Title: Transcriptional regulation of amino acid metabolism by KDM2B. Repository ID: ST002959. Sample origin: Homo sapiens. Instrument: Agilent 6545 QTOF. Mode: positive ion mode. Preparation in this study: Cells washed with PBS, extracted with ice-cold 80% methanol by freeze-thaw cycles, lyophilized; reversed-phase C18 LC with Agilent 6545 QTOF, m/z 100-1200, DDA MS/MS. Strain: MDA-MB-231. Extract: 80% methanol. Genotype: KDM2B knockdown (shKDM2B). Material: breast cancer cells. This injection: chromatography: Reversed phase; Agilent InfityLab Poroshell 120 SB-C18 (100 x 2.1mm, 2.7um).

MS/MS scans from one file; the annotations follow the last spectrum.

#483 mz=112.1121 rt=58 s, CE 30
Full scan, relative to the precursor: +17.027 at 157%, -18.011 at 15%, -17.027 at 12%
55.0552;16 "C4H7+"
57.0341;8
70.0657;21 "C4H8N+"
71.0499;7
83.0862;13 "C6H11+"
84.0813;288 "C5H10N+"
96.0084;7
112.1120;999 "C7H14N+ (precursor)"
#486 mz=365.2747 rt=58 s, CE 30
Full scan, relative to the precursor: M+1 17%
72.0812;33
84.0813;628 "C5H10N+"
98.0967;24
103.1236;26
112.1119;385 "C7H14N+"
127.1234;246 "C7H15N2+"
129.1386;999 "C7H17N2+"
130.0496;41 "C5H8NO3+"
153.1389;29
176.0916;25
203.2216;103
221.1236;26
227.2218;109
239.2230;31
263.1463;31
273.1817;25
291.1899;301
292.1963;28
329.2518;111
347.2641;41
365.2746;315 "C16H37N4O5+ (precursor)"
#497 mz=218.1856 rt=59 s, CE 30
58.0660;24
72.0818;37
84.0812;175 "C5H10N+"
112.1129;372 "C7H14N+"
129.1384;555 "C7H17N2+"
141.0009;30
144.1015;999 "C7H14NO2+"
145.1061;32
176.0916;27
200.9740;26
218.1874;208 "C10H24N3O2+ (precursor)"
#546 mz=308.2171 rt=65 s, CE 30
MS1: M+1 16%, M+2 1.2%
58.0661;21
70.0658;28 "C4H8N+"
72.0818;153 "C4H10N+"
75.0925;22
84.0813;202 "C5H10N+"
86.0607;20
98.0967;64 "C6H12N+"
99.0921;22
112.1119;262 "C7H14N+"
115.1233;71 "C6H15N2+"
119.1185;21
127.1233;45 "C7H15N2+"
129.1386;626 "C7H17N2+"
144.1017;19
146.1645;140
155.1187;39 "C8H15N2O+"
158.0815;36 "C7H12NO3+"
160.0970;29 "C7H14NO3+"
170.1661;40 "C9H20N3+"
176.0915;71 "C7H14NO4+"
185.1284;170
188.1755;73 "C9H22N3O+"
194.1026;22
198.1135;62 "C10H16NO3+"
201.1217;28
203.1396;104 "C9H19N2O3+"
216.1233;373 "C10H18NO4+"
219.1349;52 "C9H19N2O4+"
221.1485;103
234.1329;327
239.1597;83
263.1459;36
272.1951;245
290.2076;138 "C13H28N3O4+"
291.1888;60
308.2177;999 "C13H30N3O5+ (precursor)"
#560 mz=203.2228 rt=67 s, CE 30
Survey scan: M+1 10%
112.1130;406
129.1386;999 "C7H17N2+ (piece *CCCCNCCCN)"
130.1424;41
203.2219;173 "C10H27N4+ (precursor)"
#561 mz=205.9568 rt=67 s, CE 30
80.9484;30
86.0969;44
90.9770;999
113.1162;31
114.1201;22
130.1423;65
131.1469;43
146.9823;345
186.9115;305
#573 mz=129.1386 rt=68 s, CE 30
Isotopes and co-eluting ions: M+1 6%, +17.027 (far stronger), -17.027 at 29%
50.0029;30
58.0660;94 "C3H8N+"
72.0818;107 "C4H10N+"
84.0812;219 "C5H10N+"
112.1129;999 "C7H14N+"
113.1162;30
120.9332;28
129.1385;752 "C7H17N2+ (precursor)"
#582 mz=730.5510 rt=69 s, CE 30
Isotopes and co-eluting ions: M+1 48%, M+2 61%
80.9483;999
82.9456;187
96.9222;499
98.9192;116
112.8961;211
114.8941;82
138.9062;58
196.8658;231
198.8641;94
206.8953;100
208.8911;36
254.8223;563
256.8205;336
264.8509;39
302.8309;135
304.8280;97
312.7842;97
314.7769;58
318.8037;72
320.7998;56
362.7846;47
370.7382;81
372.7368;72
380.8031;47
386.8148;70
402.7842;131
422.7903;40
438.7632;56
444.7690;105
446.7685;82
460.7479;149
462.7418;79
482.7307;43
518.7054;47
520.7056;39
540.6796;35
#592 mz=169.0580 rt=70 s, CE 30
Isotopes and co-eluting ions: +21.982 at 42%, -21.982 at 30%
82.9456;32
124.0365;37
151.0487;999 "C5H8N2NaO2+"
152.0324;520 "C5H7NNaO3+"
169.0580;245 "C5H10N2NaO3+ (precursor)"
#593 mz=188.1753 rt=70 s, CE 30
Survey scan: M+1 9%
72.0817;999 "C4H10N+ (piece *CCCCN)"
100.0760;757 "C5H10NO+ (piece *CCCNC(C)=O)"
117.1025;237 "C5H13N2O+ (piece *NCCCNC(C)=O)"
130.0862;22
171.1493;569 "C9H19N2O+"
172.1522;24
188.1757;540 "C9H22N3O+ (precursor)"
#605 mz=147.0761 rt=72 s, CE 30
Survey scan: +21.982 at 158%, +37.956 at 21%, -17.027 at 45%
84.0454;942 "C4H6NO+"
101.0718;70 "C4H9N2O+"
102.0552;195 "C4H8NO2+"
130.0495;999 "C5H8NO3+"
131.0539;45
147.0771;103 "C5H11N2O3+ (precursor)"
#606 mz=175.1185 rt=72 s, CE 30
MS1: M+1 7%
60.0566;366
70.0657;237 "C4H8N+"
72.0817;28 "C4H10N+"
88.0223;50
112.0872;35 "C5H10N3+"
114.1026;14 "C5H12N3+"
115.0870;12 "C5H11N2O+"
116.0711;366 "C5H10NO2+ (piece *CCCC(N)C(=O)O)"
117.0750;10
130.0974;133 "C5H12N3O+"
157.1076;40
158.0928;161 "C6H12N3O2+"
175.1184;999 "C6H15N4O2+ (precursor)"

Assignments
483 (112.1121): Ion formula C7H14N+; adduct and structure open. May be an in-source fragment.
486 (365.2747): Ion C16H37N4O5+, likely [M+H]+ of C16H36N4O5; structure open. Class: Organooxygen compounds.
497 (218.1856): Ion C10H24N3O2+, likely [M+H]+ of C10H23N3O2; structure open.
Candidates for C10H23N3O2 [M+H]+, with the chance of each: 0.44 Spermic acid 1, NCCCNCCCCNCCC(=O)O; 0.56 other
546 (308.2171): Ion C13H30N3O5+, likely [M+H]+ of C13H29N3O5; structure open. Class: Organooxygen compounds.
560 (203.2228): C10H26N4, seen as [M+H]+. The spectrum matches Spermine, N(CCCN)CCCCNCCCN (MSI level 2). Class: Organic nitrogen compounds / Organonitrogen compounds.
561 (205.9568): Unknown.
573 (129.1386): Ion formula C7H17N2+; adduct and structure open. Class: Organonitrogen compounds. May be an in-source fragment.
582 (730.5510): Unknown.
592 (169.0580): Best structure, with high confidence: Glutamine, NC(=O)CCC(N)C(=O)O (C5H10N2O3, [M+Na]+). Class: Carboxylic acids and derivatives.
Candidates for C5H10N2O3 [M+Na]+, with the chance of each: 0.94 Glutamine, NC(=O)CCC(N)C(=O)O; 0.06 other
593 (188.1753): [M+H]+ of N1-Acetylspermidine (C9H21N3O); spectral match. CC(=O)NCCCNCCCCN. Compound class: Organic acids and derivatives / Carboximidic acids and derivatives.
605 (147.0761): Best structure, with high confidence: Glutamine, NC(=O)CCC(N)C(=O)O (C5H10N2O3, [M+H]+). Class: Carboxylic acids and derivatives.
Candidates for C5H10N2O3 [M+H]+, with the chance of each: 0.91 Glutamine, NC(=O)CCC(N)C(=O)O; 0.09 other
606 (175.1185): [M+H]+ of Arginine (C6H14N4O2); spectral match. N=C(N)NCCCC(N)C(=O)O. Compound class: Organic acids and derivatives / Carboxylic acids and derivatives.
